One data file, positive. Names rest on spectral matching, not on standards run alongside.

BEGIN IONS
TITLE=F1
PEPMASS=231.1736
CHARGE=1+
69.0698 7 C5H9+
133.1009 10 C10H13+ (C6H10O lost)
135.1166 3 C10H15+ (C6H8O lost)
147.1165 10 C11H15+ (C5H8O lost)
157.1009 3 C12H13+ (C4H10O lost)
161.0958 30 C11H13O+ (C5H10 lost)
161.1321 7 C12H17+ (C4H6O lost)
163.1114 5 C11H15O+ (C5H8 lost)
171.1165 4 C13H15+ (C3H8O lost)
173.1322 5 C13H17+ (C3H6O lost)
174.0538 3
175.0576 5
175.1114 10 C12H15O+ (C4H8 lost)
185.1321 3 C14H17+ (C2H6O lost)
187.1477 3 C14H19+ (C2H4O lost)
189.1270 5 C13H17O+ (C3H6 lost)
189.1633 7 C14H21+ (C2H2O lost)
203.1426 3 C14H19O+ (C2H4 lost)
203.1791 8 C15H23+ (CO lost)
213.1270 3
213.1632 8 C16H21+ (H2O lost)
231.1737 100 C16H23O+ precursor
END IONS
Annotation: Composition C16H23O+; not identified further. Estimated probability 1.00. tR 17.5 min.

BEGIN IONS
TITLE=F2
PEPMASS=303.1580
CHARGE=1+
257.1528 15 C17H21O2+ (CH2O2 lost)
285.1476 70 C18H21O3+ (H2O lost)
285.1838 4
303.1579 100 C18H23O4+ precursor
END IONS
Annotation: Ion C18H23O4+, likely [M+H]+ of C18H22O4; structure open. Estimated probability 0.75. tR 17.5 min.
Candidates for C18H22O4 [M+H]+, with the chance of each: 0.05 CC1(C)CCCC2(C)c3cc(O)c(C(=O)O)cc3C(=O)CC12 (in silico); 0.05 Compound3 from S.guyanensis, CC1(C)C(=O)CCC2(C)c3cc(O)c(C(=O)O)cc3CCC12; 0.04 CC1=C2C=C3CCC4C(C)(C)OC(=O)C4(C)C3CC2OC1=O; 0.03 CC1=CC2c3c(cc(C)c(C(=O)O)c3O)OC(C)(C)C2CC1; 0.83 other

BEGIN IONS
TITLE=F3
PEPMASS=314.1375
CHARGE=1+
138.0911 21 C8H12NO+
149.0231 58 C8H5O3+ (piece *C(=O)c1ccccc1C(=O)O)
166.1223 100 C10H16NO+ (piece *c1ccc(N(CC)CC)cc1O)
268.0960 9 C16H14NO3+ (C2H6O lost)
285.0991 7
296.1272 29 C18H18NO3+ (H2O lost)
314.1379 62 C18H20NO4+ precursor
END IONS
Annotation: 2-[4-(Diethylamino)-2-hydroxybenzoyl]benzoic acid, C18H19NO4, [M+H]+, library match (level 2). SMILES C(=O)(c1ccc(N(CC)CC)cc1O)c1ccccc1C(=O)O. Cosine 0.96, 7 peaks. tR 17.6 min.

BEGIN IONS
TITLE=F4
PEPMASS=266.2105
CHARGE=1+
111.0803 4 C7H11O+
173.1323 11 C13H17+ (C3H11NO2 lost)
187.1482 15 C14H19+ (C2H9NO2 lost)
189.1268 22 C13H17O+ (C3H11NO lost)
189.1634 24 C14H21+ (C2H7NO2 lost)
191.1423 7 C13H19O+ (C3H9NO lost)
207.1740 9 C14H23O+ (C2H5NO lost)
213.1628 4 C16H21+ (2 H2O + NH3 lost)
231.1736 26 C16H23O+ (H2O + NH3 lost)
248.1719 5
249.1841 100 C16H25O2+ (NH3 lost)
END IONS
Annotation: Composition C16H28NO2+; not identified further. Estimated probability 0.97. tR 17.6 min.

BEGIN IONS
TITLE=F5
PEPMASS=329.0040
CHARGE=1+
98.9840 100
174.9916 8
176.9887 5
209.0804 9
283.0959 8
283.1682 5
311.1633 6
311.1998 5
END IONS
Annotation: No confident match or formula. tR 17.6 min.

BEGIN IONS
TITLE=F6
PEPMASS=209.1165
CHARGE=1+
57.0700 17 C4H9+
83.0490 8 C5H7O+
93.0697 4 C7H9+
107.0489 3 C7H7O+
107.0853 4 C8H11+
109.0282 5 C6H5O2+
111.0439 17 C6H7O2+ (C6H10O lost)
121.1010 4 C9H13+ (C3H4O3 lost)
125.0595 10 C7H9O2+ (C5H8O lost)
135.0437 4 C8H7O2+ (C4H10O lost)
135.1167 3 C10H15+ (C2H2O3 lost)
149.0957 4 C10H13O+ (C2H4O2 lost)
149.1322 7
153.0543 30 C8H9O3+ (C4H8 lost)
153.0904 4 C9H13O2+ (C3H4O lost)
163.1113 10 C11H15O+ (CH2O2 lost)
163.1478 6
181.1219 20 C11H17O2+ (CO lost)
191.1062 17 C12H15O2+ (H2O lost)
191.1430 5
193.0855 3 C11H13O3+ (CH4 lost)
209.1168 100 C12H17O3+ precursor
END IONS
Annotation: Composition C12H17O3+; not identified further. Estimated probability 1.00. tR 17.7 min.

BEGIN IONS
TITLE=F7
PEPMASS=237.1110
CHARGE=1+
57.0699 7 C4H9+
111.0439 15 C6H7O2+
153.0544 20 C8H9O3+ (C5H8O lost)
163.1114 5 C11H15O+ (C2H2O3 lost)
181.0492 8 C9H9O4+ (C4H8 lost)
181.1219 6 C11H17O2+ (C2O2 lost)
191.1063 12 C12H15O2+ (CH2O2 lost)
209.1168 100 C12H17O3+ (CO lost)
219.1737 5
237.1116 9 C13H17O4+ precursor
END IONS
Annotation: Composition C13H17O4+; not identified further. Estimated probability 0.99. tR 17.7 min.

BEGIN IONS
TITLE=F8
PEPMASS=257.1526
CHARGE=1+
69.0698 2 C5H9+
119.0851 2 C9H11+
157.1009 2 C12H13+
169.1008 3 C13H13+ (C4H8O2 lost)
173.0953 2 C12H13O+ (C5H8O lost)
183.1165 3 C14H15+ (C3H6O2 lost)
187.0750 4 C12H11O2+ (C5H10 lost)
187.1110 3 C13H15O+ (C4H6O lost)
197.0955 2 C14H13O+ (C3H8O lost)
197.1321 6 C15H17+ (C2H4O2 lost)
199.1118 2 C14H15O+ (C3H6O lost)
199.1477 2 C15H19+ (C2H2O2 lost)
211.1111 2 C15H15O+ (C2H6O lost)
211.1224 2
211.1477 12 C16H19+ (CH2O2 lost)
213.1635 2 C16H21+ (CO2 lost)
215.1425 2 C15H19O+ (C2H2O lost)
221.1319 2 C17H17+ (2 H2O lost)
229.1579 3 C16H21O+ (CO lost)
239.1424 14 C17H19O+ (H2O lost)
239.1787 3
257.1526 100 C17H21O2+ precursor
END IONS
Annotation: Composition C17H21O2+; not identified further. Estimated probability 0.99. tR 17.7 min.

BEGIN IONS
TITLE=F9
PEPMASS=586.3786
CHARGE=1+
59.0492 53 C3H7O+
103.0752 18 C5H11O2+
117.0908 8 C6H13O2+
131.0701 100 C6H11O3+
240.0272 6
END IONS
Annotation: Ion C27H56NO12+, likely [M+NH4]+ of C27H52O12; structure open. Estimated probability 0.96. tR 17.8 min.

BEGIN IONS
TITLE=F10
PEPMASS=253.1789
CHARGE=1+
57.0700 12 C4H9+
81.0698 15 C6H9+
83.0855 13 C6H11+
95.0854 32 C7H11+
98.9841 60
109.1009 24 C8H13+
121.1010 17 C9H13+
127.1117 19 C8H15O+
133.1010 17 C10H13+
155.1064 74 C9H15O2+ (C6H10O lost)
175.1480 16 C13H19+ (C2H6O3 lost)
179.1063 14 C11H15O2+ (C4H10O lost)
189.1633 55 C14H21+ (CH2O2 + H2O lost)
197.1168 45 C11H17O3+ (C4H8 lost)
207.1166 14
207.1740 22 C14H23O+ (CH2O2 lost)
217.1583 14 C15H21O+ (2 H2O lost)
221.1167 12
225.1268 16
235.1114 21
235.1689 53 C15H23O2+ (H2O lost)
253.1790 100 C15H25O3+ precursor
END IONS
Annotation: Composition C15H25O3+; not identified further. Estimated probability 0.99. tR 17.8 min.

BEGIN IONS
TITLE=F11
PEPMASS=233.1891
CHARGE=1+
95.0854 16 C7H11+
105.0334 25 C7H5O+
106.0367 21
109.1010 11 C8H13+
119.0853 21 C9H11+
133.1010 16 C10H13+
145.1009 13 C11H13+ (C5H12O lost)
159.1166 18 C12H15+ (C4H10O lost)
163.1113 11 C11H15O+ (C5H10 lost)
173.1321 20 C13H17+ (C3H8O lost)
175.1478 11 C13H19+ (C3H6O lost)
177.0907 9
177.1271 34 C12H17O+ (C4H8 lost)
187.1478 27 C14H19+ (C2H6O lost)
189.1635 12 C14H21+ (C2H4O lost)
191.1427 38 C13H19O+ (C3H6 lost)
205.0839 30
205.1586 20 C14H21O+ (C2H4 lost)
215.1427 21
215.1789 21 C16H23+ (H2O lost)
223.0944 11
233.1895 100 C16H25O+ precursor
END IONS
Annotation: Composition C16H25O+; not identified further. Estimated probability 1.00. tR 17.8 min.

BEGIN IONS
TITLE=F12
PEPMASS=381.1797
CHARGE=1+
115.0752 16 C6H11O2+
232.0751 100 C16H10NO+
250.0856 14 C16H12NO2+
END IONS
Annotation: Ion C22H25N2O4+, likely [M+NH4]+ of C22H21NO4; structure open. Class: Benzene and substituted derivatives. Estimated probability 0.99. tR 17.8 min.
Candidates for C22H21NO4 [M+NH4]+, with the chance of each: 0.35 CCC(COC(=O)C(C#N)=C(c1ccccc1)c1ccccc1)CC(=O)O; 0.13 N#CC(C(=O)OCCCCCC(=O)O)=C(c1ccccc1)c1ccccc1 (in silico); 0.52 other

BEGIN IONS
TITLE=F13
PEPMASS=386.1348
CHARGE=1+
73.9596 1
90.9077 1
134.0711 1
137.0571 11 C6H10NaO2+
192.0798 3 C14H10N+
272.0672 22 C16H11NNaO2+
386.1352 100 C22H21NNaO4+ precursor
END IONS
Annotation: Ion C22H21NNaO4+, likely [M+Na]+ of C22H21NO4; structure open. Class: Benzene and substituted derivatives. This ion alone may not settle the call. Estimated probability 0.92. tR 17.9 min.

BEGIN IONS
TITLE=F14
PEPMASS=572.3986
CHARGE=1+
59.0492 70 C3H7O+
103.0752 17 C5H11O2+
117.0908 13 C6H13O2+
131.0700 100 C6H11O3+
END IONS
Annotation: Ion C27H58NO11+, likely [M+NH4]+ of C27H54O11; structure open. Estimated probability 0.99. tR 17.9 min.
Candidates for C27H54O11 [M+NH4]+, with the chance of each: 0.10 CC(O)COC(C)COC(C)COC(C)COC(C)COC(C)COC(C)COC(C)COC(C)C(=O)O (in silico); 0.08 CC(O)COC(C)COC(C)COC(C)C(=O)OC(C)COC(C)COC(C)COC(C)COC(C)CO; 0.07 CC(O)COC(C)COC(C)COC(C)COC(C)COC(C)COC(C)COC(C)COCCC(=O)O; 0.75 other

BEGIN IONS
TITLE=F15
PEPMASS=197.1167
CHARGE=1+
57.0700 27 C4H9+
81.0334 5 C5H5O+
83.0854 11 C6H11+
95.0491 6 C6H7O+
97.0283 17 C5H5O2+
99.0439 11 C5H7O2+ (C6H10O lost)
113.0596 4 C6H9O2+ (C5H8O lost)
123.0438 17 C7H7O2+ (C4H10O lost)
137.0959 5 C9H13O+ (C2H4O2 lost)
141.0544 100 C7H9O3+ (C4H8 lost)
151.1116 7 C10H15O+ (CH2O2 lost)
179.1064 51 C11H15O2+ (H2O lost)
197.1168 69 C11H17O3+ precursor
END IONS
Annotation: Composition C11H17O3+; not identified further. Estimated probability 1.00. tR 18.0 min.

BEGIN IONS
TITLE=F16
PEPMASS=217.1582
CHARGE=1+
80.9477 13
111.0438 10
119.0852 9 C9H11+ (C6H10O lost)
129.0542 6
131.0852 6 C10H11+ (C5H10O lost)
133.1009 7 C10H13+ (C5H8O lost)
147.1166 6 C11H15+ (C4H6O lost)
155.0700 34
157.1008 22 C12H13+ (C3H8O lost)
159.1167 10 C12H15+ (C3H6O lost)
161.0958 80 C11H13O+ (C4H8 lost)
171.1162 15 C13H15+ (C2H6O lost)
173.0805 28
173.1322 11 C13H17+ (C2H4O lost)
175.1114 15 C12H15O+ (C3H6 lost)
175.1478 5 C13H19+ (C2H2O lost)
181.1010 6
189.1270 7 C13H17O+ (C2H4 lost)
189.1633 7 C14H21+ (CO lost)
199.1114 31
199.1475 14 C15H19+ (H2O lost)
217.1581 100 C15H21O+ precursor
END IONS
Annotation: Composition C15H21O+; not identified further. Estimated probability 1.00. tR 18.0 min.

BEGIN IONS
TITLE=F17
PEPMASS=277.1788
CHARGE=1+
57.0700 14 C4H9+
165.0544 24 C9H9O3+
193.1219 8 C12H17O2+ (C5H8O lost)
221.1167 100 C13H17O3+ (C4H8 lost)
259.1686 4 C17H23O2+ (H2O lost)
277.1784 66 C17H25O3+ precursor
END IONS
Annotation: Composition C17H25O3+; not identified further. Estimated probability 1.00. tR 18.1 min.

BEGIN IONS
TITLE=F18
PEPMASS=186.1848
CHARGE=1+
57.0699 5 C4H9+
60.0444 100 C2H6NO+
71.0854 8 C5H11+
85.1010 5 C6H13+
186.1850 20 C11H24NO+ precursor
END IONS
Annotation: Ion C11H24NO+, likely [M+H]+ of C11H23NO; structure open. Estimated probability 0.99. tR 18.1 min.

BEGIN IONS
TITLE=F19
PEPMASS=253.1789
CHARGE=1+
57.0700 13 C4H9+
81.0697 6 C6H9+
95.0855 8 C7H11+
98.9839 14
105.0697 6 C8H9+
109.1011 6 C8H13+
135.1166 6 C10H15+
139.0752 6 C8H11O2+
141.0543 37 C7H9O3+
175.1480 9 C13H19+ (C2H6O3 lost)
179.1064 13 C11H15O2+ (C4H10O lost)
189.1634 10 C14H21+ (CH2O2 + H2O lost)
197.1168 100 C11H17O3+ (C4H8 lost)
207.1163 9
207.1740 6 C14H23O+ (CH2O2 lost)
211.1113 9
217.1007 6
221.1526 6 C14H21O2+ (CH4O lost)
235.1110 25
235.1473 6
235.1685 17 C15H23O2+ (H2O lost)
253.1785 20 C15H25O3+ precursor
END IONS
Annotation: Ion C15H25O3+, likely [M+H]+ of C15H24O3; structure open. Estimated probability 0.92. tR 18.1 min.

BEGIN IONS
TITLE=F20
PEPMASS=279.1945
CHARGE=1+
69.0697 7 C5H9+
81.0697 6 C6H9+
95.0854 13 C7H11+
107.0852 7 C8H11+
109.1010 11 C8H13+
119.0852 7 C9H11+
123.1165 11 C9H15+
149.0230 9
159.1164 8 C12H15+
167.1059 7 C10H15O2+
201.1635 12 C15H21+ (C2H6O3 lost)
205.1219 7 C13H17O2+ (C4H10O lost)
205.1577 6 C14H21O+ (C3H6O2 lost)
215.1789 8 C16H23+ (CH2O2 + H2O lost)
219.1738 9 C15H23O+ (C2H4O2 lost)
223.0747 14
233.1320 7
233.1893 10 C16H25O+ (CH2O2 lost)
243.1736 14 C17H23O+ (2 H2O lost)
247.1679 11 C16H23O2+ (CH4O lost)
261.1842 50 C17H25O2+ (H2O lost)
279.1940 100 C17H27O3+ precursor
END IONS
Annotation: Composition C17H27O3+; not identified further. Estimated probability 0.99. tR 18.2 min.

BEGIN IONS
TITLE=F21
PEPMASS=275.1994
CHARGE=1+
57.0699 13 C4H9+
95.0853 4 C7H11+
147.1166 4 C11H15+
159.1165 28 C12H15+
163.1115 4 C11H15O+
171.1164 4 C13H15+
173.1320 19 C13H17+
175.1113 17 C12H15O+
177.1270 10 C12H17O+ (C6H10O lost)
201.1269 66 C14H17O+ (C4H10O lost)
205.1219 6 C13H17O2+ (C5H10 lost)
215.1426 26 C15H19O+ (C3H8O lost)
215.1787 11 C16H23+ (C2H4O2 lost)
217.1579 5 C15H21O+ (C3H6O lost)
219.1374 10 C14H19O2+ (C4H8 lost)
229.1580 10 C16H21O+ (C2H6O lost)
229.1942 4 C17H25+ (CH2O2 lost)
243.1364 3
257.1527 13
257.1888 16 C18H25O+ (H2O lost)
261.1479 3
275.1996 100 C18H27O2+ precursor
END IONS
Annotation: Composition C18H27O2+; not identified further. Estimated probability 1.00. tR 18.2 min.

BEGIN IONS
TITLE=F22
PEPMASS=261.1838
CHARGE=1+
95.0853 3 C7H11+
107.0853 3 C8H11+
109.1009 3 C8H13+
121.1009 3 C9H13+
133.1009 2 C10H13+
145.1009 3 C11H13+
149.1321 3 C11H17+
159.1163 4 C12H15+
161.1318 3 C12H17+
173.1320 3 C13H17+ (C4H8O2 lost)
187.1113 2 C13H15O+ (C4H10O lost)
187.1476 2 C14H19+ (C3H6O2 lost)
191.1064 2 C12H15O2+ (C5H10 lost)
201.1268 3 C14H17O+ (C3H8O lost)
201.1633 6 C15H21+ (C2H4O2 lost)
205.1217 3 C13H17O2+ (C4H8 lost)
215.1429 4 C15H19O+ (C2H6O lost)
215.1788 5 C16H23+ (CH2O2 lost)
219.1738 8 C15H23O+ (C2H2O lost)
243.1370 5
243.1740 9 C17H23O+ (H2O lost)
261.1839 100 C17H25O2+ precursor
END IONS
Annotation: Composition C17H25O2+; not identified further. Estimated probability 0.99. tR 18.2 min.

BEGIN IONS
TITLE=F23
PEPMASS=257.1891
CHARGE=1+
57.0699 14 C4H9+
95.0852 9 C7H11+
157.1008 11 C12H13+
159.1165 27 C12H15+ (C6H10O lost)
169.1005 9 C13H13+ (C5H12O lost)
171.1171 12 C13H15+ (C5H10O lost)
173.1322 16 C13H17+ (C5H8O lost)
197.0955 11
197.1320 23 C15H17+ (C3H8O lost)
199.1113 15 C14H15O+ (C4H10 lost)
199.1477 20 C15H19+ (C3H6O lost)
201.1270 46 C14H17O+ (C4H8 lost)
211.1476 26 C16H19+ (C2H6O lost)
213.1634 8 C16H21+ (C2H4O lost)
215.1065 15
215.1425 17 C15H19O+ (C3H6 lost)
215.1787 12 C16H23+ (C2H2O lost)
229.1581 66 C16H21O+ (C2H4 lost)
239.1424 34
239.1786 10 C18H23+ (H2O lost)
240.0956 18
257.1888 100 C18H25O+ precursor
END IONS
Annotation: Composition C18H25O+; not identified further. Estimated probability 0.99. tR 18.3 min.

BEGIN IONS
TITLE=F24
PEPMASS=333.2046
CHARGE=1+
81.0698 8 C6H9+
95.0489 25 C6H7O+
95.0854 14 C7H11+
107.0852 10 C8H11+
109.1009 11 C8H13+
119.0855 8 C9H11+
121.1010 8 C9H13+
122.0809 9
133.1008 8 C10H13+
163.1112 9 C11H15O+
177.1268 9 C12H17O+
231.1370 9 C15H19O2+
255.1736 10 C18H23O+ (C2H6O3 lost)
269.1892 12 C19H25O+ (CH2O2 + H2O lost)
273.1840 9 C18H25O2+ (C2H4O2 lost)
287.1995 14 C19H27O2+ (CH2O2 lost)
297.1842 8 C20H25O2+ (2 H2O lost)
301.1769 8
315.1563 9
315.1940 27 C20H27O3+ (H2O lost)
315.2302 13
333.2040 100 C20H29O4+ precursor
END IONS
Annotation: Composition C20H29O4+; not identified further. Estimated probability 0.99. tR 18.3 min.

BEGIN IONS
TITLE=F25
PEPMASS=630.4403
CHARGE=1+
59.0492 69 C3H7O+
103.0752 18 C5H11O2+
117.0908 14 C6H13O2+
131.0700 100 C6H11O3+
END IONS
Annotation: Ion C30H64NO12+, likely [M+NH4]+ of C30H60O12; structure open. Estimated probability 0.96. tR 18.3 min.
Candidates for C30H60O12 [M+NH4]+, with the chance of each: 0.11 CC(O)COC(C)COC(C)COC(C)COC(C)COC(C)COC(C)COC(C)COC(C)COC(C)C(=O)O (in silico); 0.04 CC(O)COC(C)COC(C)COC(C)COC(C)COC(C)COC(C)COC(C)COC(C)COCCC(=O)O; 0.85 other

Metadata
Mass spectrometer: Q Exactive HF
Method: LC-HRMS Q Exactive HF, positive mode
Extract: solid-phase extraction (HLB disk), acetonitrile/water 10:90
Material: river surface water
Setting: river, Luxembourg monitoring
Study: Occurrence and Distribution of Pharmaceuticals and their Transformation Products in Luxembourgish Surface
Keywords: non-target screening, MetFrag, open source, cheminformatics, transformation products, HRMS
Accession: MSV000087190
